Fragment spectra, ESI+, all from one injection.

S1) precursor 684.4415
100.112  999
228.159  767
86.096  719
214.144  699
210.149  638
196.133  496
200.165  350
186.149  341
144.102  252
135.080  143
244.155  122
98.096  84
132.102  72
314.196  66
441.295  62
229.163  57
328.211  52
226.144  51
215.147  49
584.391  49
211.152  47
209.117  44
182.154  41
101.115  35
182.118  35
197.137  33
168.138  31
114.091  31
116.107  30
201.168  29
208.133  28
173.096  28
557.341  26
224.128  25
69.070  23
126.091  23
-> Likely formula C35H61N3O10 ([M+H]+, ion C35H62N3O10+). tR 401 s.
Annotated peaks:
  584.391 = C30H54N3O8+
  441.295 = C23H41N2O6+
  328.211 = C17H30NO5+
  314.196 = C16H28NO5+
  244.155 = C12H22NO4+
  228.159 = C12H22NO3+
  226.144 = C12H20NO3+
  214.144 = C11H20NO3+
  210.149 = C12H20NO2+
  209.117 = C12H17O3+
  200.165 = C11H22NO2+
  196.133 = C11H18NO2+
  186.149 = C10H20NO2+
  182.154 = C11H20NO+
  144.102 = C7H14NO2+
  135.080 = C9H11O+
  132.102 = C6H14NO2+
  100.112 = C6H14N+
  98.096 = C6H12N+
  86.096 = C5H12N+

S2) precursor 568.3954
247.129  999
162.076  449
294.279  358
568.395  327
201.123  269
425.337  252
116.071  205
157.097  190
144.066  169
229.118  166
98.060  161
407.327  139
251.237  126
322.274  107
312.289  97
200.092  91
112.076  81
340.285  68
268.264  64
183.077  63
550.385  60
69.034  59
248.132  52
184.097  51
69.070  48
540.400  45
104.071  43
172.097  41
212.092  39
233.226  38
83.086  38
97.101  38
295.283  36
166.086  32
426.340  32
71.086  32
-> Likely formula C30H53N3O7 ([M+H]+, ion C30H54N3O7+). tR 403 s.
Annotated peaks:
  568.395 = C30H54N3O7+ (precursor)
  550.385 = C30H52N3O6+
  540.400 = C29H54N3O6+
  425.337 = C24H45N2O4+
  407.327 = C24H43N2O3+
  340.285 = C20H38NO3+
  322.274 = C20H36NO2+
  312.289 = C19H38NO2+
  294.279 = C19H36NO+
  268.264 = C17H34NO+
  251.237 = C17H31O+
  247.129 = C10H19N2O5+
  229.118 = C10H17N2O4+
  201.123 = C9H17N2O3+
  200.092 = C9H14NO4+
  184.097 = C9H14NO3+
  183.077 = C8H11N2O3+
  172.097 = C8H14NO3+
  162.076 = C6H12NO4+
  157.097 = C7H13N2O2+
  144.066 = C6H10NO3+
  116.071 = C5H10NO2+
  112.076 = C6H10NO+
  104.071 = C4H10NO2+
  98.060 = C5H8NO+
  69.070 = C5H9+
  69.034 = C4H5O+

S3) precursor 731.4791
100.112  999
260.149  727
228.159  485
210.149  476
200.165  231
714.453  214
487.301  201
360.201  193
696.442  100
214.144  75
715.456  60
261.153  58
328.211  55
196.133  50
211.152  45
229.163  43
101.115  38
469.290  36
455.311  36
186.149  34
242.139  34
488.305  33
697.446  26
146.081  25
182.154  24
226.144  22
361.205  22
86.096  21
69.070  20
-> Likely formula C36H63N3O11 ([M+NH4]+, ion C36H67N4O11+). tR 404 s.
Annotated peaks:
  714.453 = C36H64N3O11+
  696.442 = C36H62N3O10+
  487.301 = C24H43N2O8+
  360.201 = C17H30NO7+
  328.211 = C17H30NO5+
  260.149 = C12H22NO5+
  228.159 = C12H22NO3+
  214.144 = C11H20NO3+
  210.149 = C12H20NO2+
  200.165 = C11H22NO2+
  196.133 = C11H18NO2+
  100.112 = C6H14N+

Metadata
Sample origin: Alternaria
Instrument: Q Exactive
Method: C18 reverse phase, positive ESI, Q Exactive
Extract: ethyl acetate
Material: fungal culture extract
Time: 3 weeks
Title: Chemical and Genetic Fungal Diversity
